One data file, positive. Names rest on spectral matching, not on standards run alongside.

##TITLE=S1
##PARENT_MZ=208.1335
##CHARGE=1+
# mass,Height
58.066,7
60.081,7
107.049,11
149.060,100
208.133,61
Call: Ion formula C12H18NO2+; adduct and structure open. (p = 1.00). Retention 0.3 min.
Peak formulas, by exact mass: 58.066 C3H8N+; 60.081 C3H10N+; 107.049 C7H7O+; 149.060 C9H9O2+; 208.133 C12H18NO2+ precursor

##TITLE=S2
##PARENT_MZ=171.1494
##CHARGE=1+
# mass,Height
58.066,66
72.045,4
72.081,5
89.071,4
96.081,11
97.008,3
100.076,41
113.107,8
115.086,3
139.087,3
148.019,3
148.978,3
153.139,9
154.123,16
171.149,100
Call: Ion formula C9H19N2O+; adduct and structure open. (p = 0.99). Retention 0.3 min.
Peak formulas, by exact mass: 58.066 C3H8N+; 72.045 C3H6NO+; 72.081 C4H10N+; 89.071 C3H9N2O+; 96.081 C6H10N+; 100.076 C5H10NO+; 113.107 C6H13N2+; 115.086 C5H11N2O+; 153.139 C9H17N2+; 154.123 C9H16NO+; 171.149 C9H19N2O+ precursor

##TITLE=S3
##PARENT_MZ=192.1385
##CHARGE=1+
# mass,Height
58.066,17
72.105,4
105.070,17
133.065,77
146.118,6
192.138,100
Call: Ion formula C12H18NO+; adduct and structure open. (p = 0.91). Retention 0.3 min.
Peak formulas, by exact mass: 58.066 C3H8N+; 105.070 C8H9+; 133.065 C9H9O+; 192.138 C12H18NO+ precursor
Chance of each structure for C12H18NO [M]+: (4-acetylphenyl)methyl-trimethylazanium, CC(=O)c1ccc(C[N+](C)(C)C)cc1 (0.30); something else (0.70)

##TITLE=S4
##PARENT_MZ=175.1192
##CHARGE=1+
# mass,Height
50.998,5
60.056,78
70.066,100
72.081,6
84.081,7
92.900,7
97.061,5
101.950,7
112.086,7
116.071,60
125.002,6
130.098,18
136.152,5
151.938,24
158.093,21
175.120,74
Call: Putatively Arginine (C6H14N4O2, [M+H]+): NC(N)=NCCCC(N)C(=O)O. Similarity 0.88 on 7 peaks. Retention 0.3 min.
Peak formulas, by exact mass: 70.066 C4H8N+; 72.081 C4H10N+; 112.086 C5H10N3+; 116.071 C5H10NO2+ from *CCCC(N)C(=O)O; 130.098 C5H12N3O+; 158.093 C6H12N3O2+; 175.120 C6H15N4O2+ precursor

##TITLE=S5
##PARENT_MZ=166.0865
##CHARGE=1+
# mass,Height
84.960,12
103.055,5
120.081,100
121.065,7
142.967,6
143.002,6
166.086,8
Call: Ion formula C9H12NO2+; adduct and structure open. (p = 1.00). Retention 0.5 min.
Peak formulas, by exact mass: 103.055 C8H7+; 120.081 C8H10N+; 121.065 C8H9O+; 166.086 C9H12NO2+ precursor

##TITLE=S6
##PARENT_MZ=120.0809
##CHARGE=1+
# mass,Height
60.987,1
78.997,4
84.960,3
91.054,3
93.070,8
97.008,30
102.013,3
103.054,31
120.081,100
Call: Ion formula C8H10N+; adduct and structure open. Possibly formed in the source. (p = 1.00). Retention 0.5 min.
Peak formulas, by exact mass: 91.054 C7H7+; 93.070 C7H9+; 103.054 C8H7+; 120.081 C8H10N+ precursor

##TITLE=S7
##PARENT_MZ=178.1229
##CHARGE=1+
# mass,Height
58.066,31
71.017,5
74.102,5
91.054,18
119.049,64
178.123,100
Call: Ion formula C11H16NO+; adduct and structure open. Class: Benzene and substituted derivatives. (p = 1.00). Retention 0.5 min.
Peak formulas, by exact mass: 58.066 C3H8N+; 91.054 C7H7+; 119.049 C8H7O+; 178.123 C11H16NO+ precursor
Chance of each structure for C11H16NO [M]+: (3-formylphenyl)methyl-trimethylazanium, C[N+](C)(C)Cc1cccc(C=O)c1 (0.34); (2-formylphenyl)methyl-trimethylazanium, C[N+](C)(C)Cc1ccccc1C=O (0.27); trimethyl(phenacyl)azanium, C[N+](C)(C)CC(=O)c1ccccc1 (0.16); (4-formylphenyl)methyl-trimethylazanium, C[N+](C)(C)Cc1ccc(C=O)cc1 (0.04); something else (0.19)

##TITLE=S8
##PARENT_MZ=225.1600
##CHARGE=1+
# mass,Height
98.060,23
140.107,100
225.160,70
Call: Ion formula C12H21N2O2+; adduct and structure open. (p = 0.99). Retention 2.4 min.
Peak formulas, by exact mass: 98.060 C5H8NO+; 140.107 C8H14NO+; 225.160 C12H21N2O2+ precursor
Chance of each structure for C12H20N2O2 [M+H]+: 1-[4-(2-oxopyrrolidin-1-yl)butyl]pyrrolidin-2-one, O=C1CCCN1CCCCN1CCCC1=O (0.22); 1-[3-(2-oxopyrrolidin-1-yl)butyl]pyrrolidin-2-one, CC(CCN1CCCC1=O)N1CCCC1=O (0.14); 1-[2-methyl-3-(2-oxopyrrolidin-1-yl)propyl]pyrrolidin-2-one, CC(CN1CCCC1=O)CN1CCCC1=O (0.08); something else (0.56)

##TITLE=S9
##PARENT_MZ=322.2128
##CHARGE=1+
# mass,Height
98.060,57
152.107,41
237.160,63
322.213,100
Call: Ion C17H28N3O3+, likely [M+H]+ of C17H27N3O3; structure open. (p = 0.73). Retention 2.5 min.
Peak formulas, by exact mass: 98.060 C5H8NO+; 152.107 C9H14NO+; 237.160 C13H21N2O2+; 322.213 C17H28N3O3+ precursor

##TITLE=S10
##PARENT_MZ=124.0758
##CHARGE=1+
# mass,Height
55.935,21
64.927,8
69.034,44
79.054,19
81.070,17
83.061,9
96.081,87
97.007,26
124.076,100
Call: Ion formula C7H10NO+; adduct and structure open. (p = 1.00). Retention 2.6 min.
Peak formulas, by exact mass: 69.034 C4H5O+; 79.054 C6H7+; 81.070 C6H9+; 96.081 C6H10N+; 124.076 C7H10NO+ precursor

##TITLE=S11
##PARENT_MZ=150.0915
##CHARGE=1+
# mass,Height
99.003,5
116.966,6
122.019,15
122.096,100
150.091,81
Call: Ion formula C9H12NO+; adduct and structure open. (p = 0.99). Retention 2.8 min.
Peak formulas, by exact mass: 122.096 C8H12N+; 150.091 C9H12NO+ precursor

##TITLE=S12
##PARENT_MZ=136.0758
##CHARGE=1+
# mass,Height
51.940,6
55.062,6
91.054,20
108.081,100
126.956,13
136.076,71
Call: Ion formula C8H10NO+; adduct and structure open. (p = 1.00). Retention 2.8 min.
Peak formulas, by exact mass: 91.054 C7H7+; 108.081 C7H10N+; 136.076 C8H10NO+ precursor

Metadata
Source given for the study: environmental samples
MS platform: Q Exactive
Study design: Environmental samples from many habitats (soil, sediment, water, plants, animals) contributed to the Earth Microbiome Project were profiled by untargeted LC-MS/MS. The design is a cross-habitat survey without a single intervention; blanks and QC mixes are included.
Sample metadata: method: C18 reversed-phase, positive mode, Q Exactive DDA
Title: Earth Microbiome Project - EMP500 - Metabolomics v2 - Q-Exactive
